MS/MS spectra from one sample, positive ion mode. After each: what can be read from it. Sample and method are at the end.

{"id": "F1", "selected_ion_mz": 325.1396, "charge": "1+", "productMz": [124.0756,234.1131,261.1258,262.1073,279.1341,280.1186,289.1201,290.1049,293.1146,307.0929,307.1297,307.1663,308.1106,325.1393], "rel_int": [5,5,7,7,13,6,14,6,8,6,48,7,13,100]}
Ion formula C15H21N2O6+; adduct and structure open. (p = 0.99). Retention 159 s.

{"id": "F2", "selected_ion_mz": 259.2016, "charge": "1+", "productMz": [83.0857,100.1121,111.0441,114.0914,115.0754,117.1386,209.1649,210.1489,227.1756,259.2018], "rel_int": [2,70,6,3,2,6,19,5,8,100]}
Ion C13H27N2O3+, likely [M+H]+ of C13H26N2O3; structure open. Likely class: Fatty Acyls. (p = 0.99). Retention 188 s.
Candidates for C13H26N2O3 [M+H]+, with the chance of each: methyl 6-(6-aminohexylamino)-6-oxohexanoate, COC(=O)CCCCC(=O)NCCCCCCN: 0.45; 7-(6-aminohexylamino)-7-oxoheptanoic acid, NCCCCCCNC(=O)CCCCCC(=O)O: 0.18; not listed: 0.37

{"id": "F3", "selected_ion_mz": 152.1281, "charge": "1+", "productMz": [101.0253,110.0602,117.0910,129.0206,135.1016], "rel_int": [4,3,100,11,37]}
Ion C6H18NO3+, likely [M+NH4]+ of C6H14O3; structure open. (p = 0.97). Retention 124 s.
Candidates for C6H14O3 [M+NH4]+, with the chance of each: Trimethylolpropane, CCC(CO)(CO)CO: 0.25; 1,1'-oxydi-2-propanol, CC(O)COCC(C)O: 0.13; 3-(3-hydroxypropoxy)propan-1-ol, OCCCOCCCO: 0.03; not listed: 0.59

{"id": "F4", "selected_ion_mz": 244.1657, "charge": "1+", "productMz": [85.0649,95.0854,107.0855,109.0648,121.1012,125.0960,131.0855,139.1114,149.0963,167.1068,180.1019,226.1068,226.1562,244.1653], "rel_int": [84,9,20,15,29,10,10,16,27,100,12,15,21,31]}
Ion formula probably C11H22N3O3+. (p = 0.75). Retention 130 s.

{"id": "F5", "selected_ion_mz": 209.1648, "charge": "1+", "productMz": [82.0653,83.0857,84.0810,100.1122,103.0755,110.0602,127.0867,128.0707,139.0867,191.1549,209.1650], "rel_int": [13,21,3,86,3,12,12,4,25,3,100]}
Ion formula C12H21N2O+; adduct and structure open. May be an in-source fragment. (p = 1.00). Retention 185 s.

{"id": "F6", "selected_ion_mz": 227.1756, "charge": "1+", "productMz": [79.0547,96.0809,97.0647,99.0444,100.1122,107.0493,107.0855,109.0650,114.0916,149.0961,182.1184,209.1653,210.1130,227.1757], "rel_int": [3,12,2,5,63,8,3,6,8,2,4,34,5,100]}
Ion formula C12H23N2O2+; adduct and structure open. (p = 0.99). Retention 160 s.

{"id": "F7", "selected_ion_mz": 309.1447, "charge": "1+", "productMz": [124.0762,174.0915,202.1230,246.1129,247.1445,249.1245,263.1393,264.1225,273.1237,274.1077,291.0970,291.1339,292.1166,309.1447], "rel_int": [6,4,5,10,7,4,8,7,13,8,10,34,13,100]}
Ion formula C15H21N2O5+; adduct and structure open. (p = 0.99). Retention 169 s.

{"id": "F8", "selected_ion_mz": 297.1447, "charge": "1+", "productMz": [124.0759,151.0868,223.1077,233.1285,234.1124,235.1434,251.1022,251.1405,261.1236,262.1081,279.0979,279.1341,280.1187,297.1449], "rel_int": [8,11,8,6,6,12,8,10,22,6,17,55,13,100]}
Ion formula C14H21N2O5+; adduct and structure open. (p = 0.99). Retention 142 s.

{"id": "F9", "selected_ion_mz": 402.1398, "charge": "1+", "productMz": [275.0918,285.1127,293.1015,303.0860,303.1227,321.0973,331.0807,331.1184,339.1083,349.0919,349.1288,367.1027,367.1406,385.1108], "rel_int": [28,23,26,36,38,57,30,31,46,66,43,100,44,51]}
Ion C17H24NO10+, likely [M+NH4]+ of C17H20O10; structure open. (p = 0.98). Retention 170 s.

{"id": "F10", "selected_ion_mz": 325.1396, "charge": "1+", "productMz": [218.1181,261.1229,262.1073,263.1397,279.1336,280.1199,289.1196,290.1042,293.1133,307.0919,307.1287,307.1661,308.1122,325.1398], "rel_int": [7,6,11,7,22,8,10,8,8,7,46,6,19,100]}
Ion formula C15H21N2O6+; adduct and structure open. (p = 0.99). Retention 154 s.

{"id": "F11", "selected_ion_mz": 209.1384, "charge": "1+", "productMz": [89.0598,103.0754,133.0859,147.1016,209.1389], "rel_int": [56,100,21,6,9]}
Ion formula C9H21O5+; adduct and structure open. Likely class: Organooxygen compounds. (p = 1.00). Retention 172 s.

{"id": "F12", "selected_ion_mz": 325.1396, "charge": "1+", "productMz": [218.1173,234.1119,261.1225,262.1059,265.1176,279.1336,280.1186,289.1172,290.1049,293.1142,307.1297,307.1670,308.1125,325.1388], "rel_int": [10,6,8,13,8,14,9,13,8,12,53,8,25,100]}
Ion formula C15H21N2O6+; adduct and structure open. (p = 0.99). Retention 174 s.

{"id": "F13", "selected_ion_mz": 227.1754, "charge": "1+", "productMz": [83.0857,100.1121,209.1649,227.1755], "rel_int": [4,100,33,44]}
Ion formula C12H23N2O2+; adduct and structure open. (p = 1.00). Retention 177 s.

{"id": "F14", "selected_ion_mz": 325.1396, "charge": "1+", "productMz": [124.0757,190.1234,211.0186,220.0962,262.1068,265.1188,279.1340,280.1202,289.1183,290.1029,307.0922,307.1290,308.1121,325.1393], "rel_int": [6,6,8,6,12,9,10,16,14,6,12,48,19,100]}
Ion formula C15H21N2O6+; adduct and structure open. (p = 0.99). Retention 147 s.

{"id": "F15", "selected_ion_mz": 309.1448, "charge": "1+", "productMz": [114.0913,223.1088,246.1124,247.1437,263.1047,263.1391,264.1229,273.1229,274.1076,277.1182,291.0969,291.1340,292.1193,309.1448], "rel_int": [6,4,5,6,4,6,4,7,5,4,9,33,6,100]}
Ion formula C15H21N2O5+; adduct and structure open. (p = 0.99). Retention 164 s.

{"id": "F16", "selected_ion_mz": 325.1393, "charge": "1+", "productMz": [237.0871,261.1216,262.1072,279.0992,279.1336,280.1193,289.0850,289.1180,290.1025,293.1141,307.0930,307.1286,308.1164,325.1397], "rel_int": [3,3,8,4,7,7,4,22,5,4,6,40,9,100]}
Ion formula C15H21N2O6+; adduct and structure open. (p = 0.99). Retention 125 s.

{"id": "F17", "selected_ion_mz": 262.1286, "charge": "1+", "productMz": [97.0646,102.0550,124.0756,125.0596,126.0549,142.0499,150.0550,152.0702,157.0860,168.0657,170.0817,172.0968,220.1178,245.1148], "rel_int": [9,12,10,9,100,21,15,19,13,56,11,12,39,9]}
Ion formula C11H20NO6+; adduct and structure open. (p = 1.00). Retention 127 s.

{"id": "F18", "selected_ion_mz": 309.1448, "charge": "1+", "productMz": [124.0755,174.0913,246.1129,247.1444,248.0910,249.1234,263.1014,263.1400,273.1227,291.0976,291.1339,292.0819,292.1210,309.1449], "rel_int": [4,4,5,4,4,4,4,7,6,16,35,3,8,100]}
Ion formula C15H21N2O5+; adduct and structure open. (p = 1.00). Retention 146 s.

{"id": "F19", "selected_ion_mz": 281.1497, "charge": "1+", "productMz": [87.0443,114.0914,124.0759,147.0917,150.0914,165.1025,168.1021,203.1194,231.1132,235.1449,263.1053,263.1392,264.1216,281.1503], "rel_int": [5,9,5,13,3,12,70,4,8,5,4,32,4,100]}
Ion C14H21N2O4+, likely [M+H]+ of C14H20N2O4; structure open. (p = 0.72). Retention 164 s.

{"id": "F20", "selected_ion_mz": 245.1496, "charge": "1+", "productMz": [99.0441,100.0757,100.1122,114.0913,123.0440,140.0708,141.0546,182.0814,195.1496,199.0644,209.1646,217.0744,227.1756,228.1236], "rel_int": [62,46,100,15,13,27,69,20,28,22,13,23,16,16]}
Ion formula C11H21N2O4+; adduct and structure open. (p = 0.99). Retention 150 s.

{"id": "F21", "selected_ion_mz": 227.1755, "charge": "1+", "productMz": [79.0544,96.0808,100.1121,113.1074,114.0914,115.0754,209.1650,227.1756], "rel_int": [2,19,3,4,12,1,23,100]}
Ion formula C12H23N2O2+; adduct and structure open. (p = 0.99). Retention 149 s.

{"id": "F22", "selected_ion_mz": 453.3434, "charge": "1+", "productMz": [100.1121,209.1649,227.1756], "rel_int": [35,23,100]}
Ion formula C24H45N4O4+; adduct and structure open. (p = 0.91). Retention 184 s.

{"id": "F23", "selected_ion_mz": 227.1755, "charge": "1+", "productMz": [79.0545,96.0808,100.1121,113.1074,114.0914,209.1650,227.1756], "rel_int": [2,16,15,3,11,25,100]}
Ion formula C12H23N2O2+; adduct and structure open. (p = 0.99). Retention 155 s.

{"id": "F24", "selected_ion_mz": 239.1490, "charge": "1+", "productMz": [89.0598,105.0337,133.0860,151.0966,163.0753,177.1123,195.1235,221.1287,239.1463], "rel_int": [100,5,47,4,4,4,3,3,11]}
Ion formula C10H23O6+; adduct and structure open. Likely class: Organooxygen compounds. May be an in-source fragment. (p = 1.00). Retention 156 s.

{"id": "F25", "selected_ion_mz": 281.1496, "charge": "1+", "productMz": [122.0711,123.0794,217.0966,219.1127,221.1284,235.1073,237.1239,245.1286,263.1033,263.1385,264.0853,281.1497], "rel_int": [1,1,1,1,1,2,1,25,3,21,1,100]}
Ion formula C14H21N2O4+; adduct and structure open. (p = 0.99). Retention 125 s.
Candidates for C14H20N2O4 [M+H]+, with the chance of each: NCCCC(NC(Cc1ccccc1)C(=O)O)C(=O)O: 0.16; 2,5-bis(propylamino)terephthalic acid, CCCNc1cc(C(=O)O)c(NCCC)cc1C(=O)O: 0.09; not listed: 0.75

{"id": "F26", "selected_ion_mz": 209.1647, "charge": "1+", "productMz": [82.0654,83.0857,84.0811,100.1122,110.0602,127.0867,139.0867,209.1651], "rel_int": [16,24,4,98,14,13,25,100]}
Ion formula C12H21N2O+; adduct and structure open. (p = 1.00). Retention 179 s.

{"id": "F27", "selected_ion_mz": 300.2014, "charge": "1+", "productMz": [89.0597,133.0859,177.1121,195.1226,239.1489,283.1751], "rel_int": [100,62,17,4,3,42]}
Best structure, with high confidence: Hexaethylene glycol, OCCOCCOCCOCCOCCOCCO (C12H26O7, [M+NH4]+). Likely class: Organooxygen compounds. (p = 0.95). Retention 178 s.
Candidates for C12H26O7 [M+NH4]+, with the chance of each: Hexaethylene glycol, OCCOCCOCCOCCOCCOCCO: 0.95; not listed: 0.05

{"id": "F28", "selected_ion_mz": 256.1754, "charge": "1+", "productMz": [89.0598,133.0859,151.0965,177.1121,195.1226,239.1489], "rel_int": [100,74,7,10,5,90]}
Best structure, with high confidence: pentaethylene glycol, OCCOCCOCCOCCOCCO (C10H22O6, [M+NH4]+). Likely class: Organooxygen compounds. (p = 0.91). Retention 151 s.
Candidates for C10H22O6 [M+NH4]+, with the chance of each: pentaethylene glycol, OCCOCCOCCOCCOCCO: 0.91; not listed: 0.09

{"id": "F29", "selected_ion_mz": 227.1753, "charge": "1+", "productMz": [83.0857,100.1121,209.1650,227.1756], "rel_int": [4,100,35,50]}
Ion formula C12H23N2O2+; adduct and structure open. (p = 1.00). Retention 183 s.

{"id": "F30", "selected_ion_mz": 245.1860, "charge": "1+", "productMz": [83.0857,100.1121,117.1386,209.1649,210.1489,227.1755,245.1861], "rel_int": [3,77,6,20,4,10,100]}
Ion C12H25N2O3+, likely [M+H]+ of C12H24N2O3; structure open. (p = 0.99). Retention 127 s.
Candidates for C12H24N2O3 [M+H]+, with the chance of each: 6-(6-aminohexylamino)-6-oxohexanoic acid, NCCCCCCNC(=O)CCCCC(=O)O (in silico): 0.22; not listed: 0.78

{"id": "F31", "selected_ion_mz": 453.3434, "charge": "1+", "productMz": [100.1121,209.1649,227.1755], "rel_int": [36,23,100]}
Ion formula C24H45N4O4+; adduct and structure open. (p = 0.91). Retention 179 s.

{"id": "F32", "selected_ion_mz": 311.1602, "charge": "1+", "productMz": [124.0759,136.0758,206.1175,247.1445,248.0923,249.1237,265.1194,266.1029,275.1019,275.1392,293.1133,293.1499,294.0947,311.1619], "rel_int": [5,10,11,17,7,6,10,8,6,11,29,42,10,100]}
Ion formula C15H23N2O5+; adduct and structure open. This ion alone may not settle the call. (p = 0.94). Retention 153 s.

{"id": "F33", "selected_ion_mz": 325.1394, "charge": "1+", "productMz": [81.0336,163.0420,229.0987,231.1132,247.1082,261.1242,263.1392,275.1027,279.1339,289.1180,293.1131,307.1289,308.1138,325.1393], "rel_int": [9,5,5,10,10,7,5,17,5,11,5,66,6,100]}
Ion C15H21N2O6+, likely [M+H]+ of C15H20N2O6; structure open. (p = 0.75). Retention 140 s.

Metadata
Source given for the study: environmental samples
Mass spectrometer: Q Exactive
Sample metadata: material: reef water dissolved organic matter; setting: coral reef
Project: Moorea2021 Diel PearlJam Recharge
Tags: Coral reefs, DOM
